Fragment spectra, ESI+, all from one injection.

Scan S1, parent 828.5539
strong (>30%): 184.0733
medium (5-30%): 86.0978 146.9753 158.1413 163.0154 [C5H8O4P+] 649.5160 769.4917 770.4811 773.5097 [C45H74O8P+] 828.5539 [C48H79NO8P+ (precursor)]
-> Fragments are those of a phosphatidylcholine. Mass fits PC 40:9, C48H78NO8P, as [M+H]+. Elutes at 10.5 min.

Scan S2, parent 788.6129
strong (>30%): 184.0717
medium (5-30%): 191.9475 267.2695 [C18H35O+] 352.2941 [C18H43NO3P+] 460.1102 505.0457 571.0909 603.5429 605.5517 [C39H73O4+] 607.5933
-> Fragments are those of a phosphatidylcholine. Mass fits PC 36:1, C44H86NO8P, as [M+H]+. Elutes at 6.2 min.

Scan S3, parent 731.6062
strong (>30%): 184.0721
medium (5-30%): 591.5295
weak (<5%): 175.1331 [C9H19O3+] 248.2447 300.9718 322.3049 383.1273 478.3442 592.5347 600.0063
-> [M+H]+ of SM 36:1;O2, C41H83N2O6P (rule-based lipid annotation). Elutes at 6.9 min.

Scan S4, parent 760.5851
strong (>30%): 184.0732
medium (5-30%): 86.0940 112.9286 124.9994 [C2H6O4P+] 185.0741 213.1586 343.1667 414.9520 641.0665 760.5877 [C42H83NO8P+ (precursor)]
-> Lipid: PC 34:1 (C42H82NO8P, [M+H]+). Elutes at 5.9 min.

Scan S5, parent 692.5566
strong (>30%): 184.0722
medium (5-30%): 95.0821 117.0897 [C6H13O2+] 184.1053 185.0757 203.1214 250.1085 551.5127 690.6241 692.5576 [C38H79NO7P+ (precursor)]
-> [M+H]+ of PC O-30:0, C38H78NO7P (rule-based lipid annotation). Elutes at 9.4 min.

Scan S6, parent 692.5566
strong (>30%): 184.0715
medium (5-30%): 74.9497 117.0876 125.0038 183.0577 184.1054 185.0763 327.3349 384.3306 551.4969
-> Lipid: PC O-30:0 (C38H78NO7P, [M+H]+). Only the total of carbons and double bonds is known. Elutes at 9.0 min.

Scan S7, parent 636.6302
strong (>30%): 264.2676 [C18H34N+] 282.2796 [C18H36NO+]
medium (5-30%): 133.0888 252.2650 262.2620 265.2759 489.5126 529.4380 633.6124 634.6211
-> Level 3: Cer 18:1;O2/23:0 | C41H81NO3 | [M+H]+. Double-bond positions are not determined. Elutes at 10.6 min.

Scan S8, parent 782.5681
strong (>30%): 184.0723
medium (5-30%): 146.9814 [C2H5NaO4P+] 185.0776 599.5019 600.5020 723.4902 [C39H73NaO8P+] 724.4932 782.5649
weak (<5%): 124.9933 577.5142
-> Composition C42H82NNaO8P+; not identified further. Class: Glycerophospholipids. Elutes at 7.7 min.

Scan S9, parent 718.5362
strong (>30%): 184.0726 577.5198 [C37H69O4+] 578.5208 [C33H73NO4P+]
medium (5-30%): 95.0820 265.2510 [C18H33O+] 266.2573 282.2361 339.2846 575.5048 [C37H67O4+] 605.5534
-> Composition C39H77NO8P+; not identified further. Class: Glycerophospholipids. Elutes at 10.4 min.

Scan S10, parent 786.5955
strong (>30%): 184.0715
medium (5-30%): 132.9885 162.9235 185.0743 384.9776 419.0840 469.7960 565.8393 588.0394 605.5506 [C39H73O4+]
-> Level 3: PC 36:2 | C44H84NO8P | [M+H]+. Elutes at 6.3 min.

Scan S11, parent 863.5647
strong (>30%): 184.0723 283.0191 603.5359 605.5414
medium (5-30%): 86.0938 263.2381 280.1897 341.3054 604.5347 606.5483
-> Unassigned. Elutes at 9.3 min.

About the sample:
Mass spectrometer: maXis
Run type: blank
Study: 3D WinCF Tubes
Keywords: cystic fibrosis
